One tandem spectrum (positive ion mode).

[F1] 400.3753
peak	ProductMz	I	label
1	59.061	0.031
2	66.085	0.029
3	72.956	0.031
4	89.060	0.034
5	92.037	0.066
6	133.064	0.220
7	144.111	0.037
8	234.980	0.033
9	311.291	1.000	C20H39O2+ (loss of C4H11NO)
10	312.292	0.254
Ion formula C24H50NO3+; adduct and structure open. Estimated probability 0.92. It comes off at 16.8 min.

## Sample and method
Sample origin: Entotheonella (enriched from Theonella swinhoei)
Mass spectrometer: Q Exactive
Study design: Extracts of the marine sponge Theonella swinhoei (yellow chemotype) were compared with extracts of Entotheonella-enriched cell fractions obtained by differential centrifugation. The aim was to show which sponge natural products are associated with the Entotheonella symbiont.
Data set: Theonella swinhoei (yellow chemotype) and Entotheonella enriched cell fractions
